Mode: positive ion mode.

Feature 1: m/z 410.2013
153.0907 100 C9H13O2+
171.1012 49 C9H15O3+
199.0961 24 C10H15O4+
343.1380 16 C16H23O8+ (CH9NO2 lost)
181.0856 11 C10H13O3+
127.0389 10 C6H7O3+
217.1066 7 C10H17O5+ (C7H15NO5 lost)
109.0285 6 C6H5O2+
297.1327 6 C15H21O6+ (C2H11NO4 lost)
163.0751 6 C10H11O2+
-> C17H32NO10+; most likely C17H28O10 as [M+NH4]+. No structure assigned. RT = 256 s

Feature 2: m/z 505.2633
175.1479 100 C13H19+
133.1011 17 C10H13+
119.0856 17 C9H11+
193.1585 12 C13H21O+
211.1692 9 C13H23O2+
73.0290 6 C3H5O2+
97.0288 6 C5H5O2+
85.0288 6 C4H5O2+
133.0494 4 C5H9O4+
115.0389 4
-> The ion is C24H41O11+. RT = 257 s

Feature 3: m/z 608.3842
89.0601 100 C4H9O2+
133.0858 81 C6H13O3+
177.1119 25 C8H17O4+
87.0444 12 C4H7O2+
591.3511 6
131.0703 4
221.1380 4 C10H21O5+
107.0705 3
-> C26H54O14, [M+NH4]+: HO-PEG13-OH or an isomer (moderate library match). OCCOCCOCCOCCOCCOCCOCCOCCOCCOCCOCCOCCOCCO. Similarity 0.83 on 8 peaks. RT = 257 s

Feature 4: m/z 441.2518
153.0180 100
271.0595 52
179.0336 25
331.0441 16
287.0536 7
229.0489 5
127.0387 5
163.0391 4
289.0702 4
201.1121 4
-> Unknown. RT = 258 s

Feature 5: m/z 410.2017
153.0907 100 C9H13O2+
171.1012 52 C9H15O3+
199.0962 25 C10H15O4+
343.1379 19 C16H23O8+ (CH9NO2 lost)
181.0857 10 C10H13O3+
127.0390 9 C6H7O3+
163.0750 7 C10H11O2+
109.0286 7 C6H5O2+
217.1068 7 C10H17O5+ (C7H15NO5 lost)
111.0805 6 C7H11O+
-> C17H32NO10+; most likely C17H28O10 as [M+NH4]+. No structure assigned. RT = 259 s

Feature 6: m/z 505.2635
175.1478 100 C13H19+
133.1010 18 C10H13+
119.0855 16 C9H11+
193.1584 14 C13H21O+
211.1688 12 C13H23O2+
73.0290 7 C3H5O2+
115.0391 6 C5H7O3+
97.0287 5 C5H5O2+
85.0287 4
95.0857 3
-> The ion is C24H41O11+. RT = 259 s

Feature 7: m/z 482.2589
153.1271 100 C10H17O+
135.1166 17 C10H15+
115.0391 14 C5H7O3+
97.0287 10 C5H5O2+
73.0289 8
93.0702 7 C7H9+
85.0288 7 C4H5O2+
107.0859 7 C8H11+
145.0496 6 C6H9O4+
133.0491 5 C5H9O4+
-> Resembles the [M+NH4]+ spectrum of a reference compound (CC(O)C=CC1C(C)CC(OC2OC(COC3OCC(O)(CO)C3O)C(O)C(O)C2O)CC1(C)C, m/z 524.3065); the precursor differs by -C3H6. (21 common, 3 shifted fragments) Ion C21H40NO11+, neutral C21H36O11. The formula is firmer than the structure. RT = 261 s

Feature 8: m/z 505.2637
175.1479 100 C13H19+
119.0855 15 C9H11+
133.1012 15 C10H13+
193.1585 12 C13H21O+
211.1691 11 C13H23O2+
97.0287 7 C5H5O2+
73.0290 7 C3H5O2+
115.0388 6 C5H7O3+
85.0287 5 C4H5O2+
135.1168 4
-> The ion is C24H41O11+. RT = 261 s

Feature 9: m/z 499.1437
153.0180 100 C7H5O4+
185.0806 21 C9H13O4+
171.0285 16 C7H7O5+
297.0602 14 C13H13O8+
127.0389 7 C6H7O3+
315.0710 7 C13H15O9+ (C9H12O4 lost)
109.0286 5 C6H5O2+
97.0288 5 C5H5O2+
275.0905 4 C15H15O5+
-> C22H27O13+; most likely C22H26O13 as [M+H]+. No structure assigned. Likely class: Organooxygen compounds. RT = 261 s.
Candidates for C22H26O13 [M+H]+, with the chance of each: 0.44 COc1cc(OC2OC(COC(=O)c3cc(O)c(O)c(O)c3)C(O)C(O)C2O)cc(OC)c1OC; 0.03 COc1cc(OC)c(OC2OC(COC(=O)c3cc(O)c(O)c(O)c3)C(O)C(O)C2O)c(OC)c1; 0.53 not listed

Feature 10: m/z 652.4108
89.0601 100 C4H9O2+
133.0858 74 C6H13O3+
177.1118 22 C8H17O4+
87.0446 12 C4H7O2+
131.0702 5 C6H11O3+
-> Level 3: C28H58O15 | [M+NH4]+ | HO-PEG14-OH or isomer | OCCOCCOCCOCCOCCOCCOCCOCCOCCOCCOCCOCCOCCOCCO. RT = 261 s

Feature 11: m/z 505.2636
175.1479 100 C13H19+
133.1011 18 C10H13+
119.0856 17 C9H11+
193.1582 16 C13H21O+
211.1690 14 C13H23O2+
73.0290 8 C3H5O2+
97.0286 8 C5H5O2+
99.0809 7 C6H11O+
115.0391 5 C5H7O3+
85.0287 5 C4H5O2+
-> The ion is C24H41O11+. RT = 262 s

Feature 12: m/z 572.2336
193.0855 100 C11H13O3+
375.1431 91 C20H23O7+ (C6H15NO6 lost)
192.0777 89 C11H12O3+•
343.1171 44
161.0594 29 C10H9O2+
167.0699 18 C9H11O3+
393.1534 16 C20H25O8+ (C6H13NO5 lost)
191.0699 14 C11H11O3+
165.0546 11 C9H9O3+
209.0810 10 C11H13O4+
-> C26H38NO13+; most likely C26H34O13 as [M+NH4]+. No structure assigned. RT = 262 s

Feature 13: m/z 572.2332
193.0856 100 C11H13O3+
192.0778 87 C11H12O3+•
375.1431 86 C20H23O7+ (C6H15NO6 lost)
343.1169 40
161.0594 26 C10H9O2+
191.0700 21 C11H11O3+
393.1535 17 C20H25O8+ (C6H13NO5 lost)
165.0546 11 C9H9O3+
167.0697 10 C9H11O3+
163.0747 9 C10H11O2+
-> C26H38NO13+; most likely C26H34O13 as [M+NH4]+. No structure assigned. RT = 263 s

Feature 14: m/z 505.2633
175.1479 100 C13H19+
133.1009 18 C10H13+
119.0854 17 C9H11+
193.1583 15 C13H21O+
211.1691 11 C13H23O2+
97.0287 8 C5H5O2+
73.0289 7 C3H5O2+
115.0391 6 C5H7O3+
85.0288 5 C4H5O2+
127.0385 4
-> The ion is C24H41O11+. RT = 263 s

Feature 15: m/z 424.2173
227.1273 100 C12H19O4+ (C6H15NO6 lost)
181.1219 30 C11H17O2+
209.1168 23 C12H17O3+
163.1115 16 C11H15O+
191.1063 10 C12H15O2+
121.1011 3 C9H13+
-> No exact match. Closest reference: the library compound, CC1=C(COC2OC(CO)C(O)C(O)C2O)C(C(CO)C(=O)O)CC1 ([M+NH4]+ 380.1915), shifted by +44.0262 (+C2H4O). (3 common, 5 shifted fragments) Likely C18H30O10, observed as [M+NH4]+. The scaffold is a hypothesis. RT = 264 s

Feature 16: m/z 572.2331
193.0856 100 C11H13O3+
375.1434 91 C20H23O7+ (C6H15NO6 lost)
192.0778 82 C11H12O3+•
167.0700 77 C9H11O3+
313.1063 56 C18H17O5+
163.0753 54 C10H11O2+
189.0542 53 C11H9O3+
343.1167 43
161.0593 33 C10H9O2+
131.0489 29 C9H7O+
-> C26H38NO13+; most likely C26H34O13 as [M+NH4]+. No structure assigned. RT = 266 s

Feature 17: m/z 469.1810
307.1281 100 C15H19N2O5+ (C6H10O5 lost)
325.1389 84 C15H21N2O6+ (C6H8O4 lost)
191.0812 62 C10H11N2O2+
433.1597 27 C21H25N2O8+ (2 H2O lost)
415.1495 22 C21H23N2O7+ (3 H2O lost)
451.1702 21 C21H27N2O9+ (H2O lost)
331.1283 19 C17H19N2O5+ (C4H10O5 lost)
289.1176 19 C15H17N2O4+ (C6H12O6 lost)
349.1387 15 C17H21N2O6+ (C4H8O4 lost)
397.1383 14 C21H21N2O6+ (H8O4 lost)
-> Tentative composition C21H29N2O10+. RT = 267 s

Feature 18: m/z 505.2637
211.1690 100 C13H23O2+
175.1480 79 C13H19+
99.0807 37 C6H11O+
73.0290 28 C3H5O2+
115.0391 26 C5H7O3+
193.1583 22 C13H21O+
85.0288 15 C4H5O2+
133.1011 14 C10H13+
155.1064 13 C9H15O2+
97.0286 12 C5H5O2+
-> The ion is C24H41O11+. RT = 268 s

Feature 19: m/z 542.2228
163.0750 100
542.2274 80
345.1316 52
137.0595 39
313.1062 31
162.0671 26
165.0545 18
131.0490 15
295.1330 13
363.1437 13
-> No confident match or formula. RT = 268 s

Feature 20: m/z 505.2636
175.1478 100 C13H19+
211.1693 39 C13H23O2+
119.0856 24 C9H11+
193.1585 17 C13H21O+
73.0292 15 C3H5O2+
133.1013 14 C10H13+
97.0291 12 C5H5O2+
115.0390 11 C5H7O3+
85.0289 10 C4H5O2+
99.0809 9 C6H11O+
-> The ion is C24H41O11+. RT = 269 s

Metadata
Organism or sample type: Cunonia capensis
MS platform: Orbitrap Fusion
Run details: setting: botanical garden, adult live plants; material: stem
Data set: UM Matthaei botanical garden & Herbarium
Tags: Plant peptides
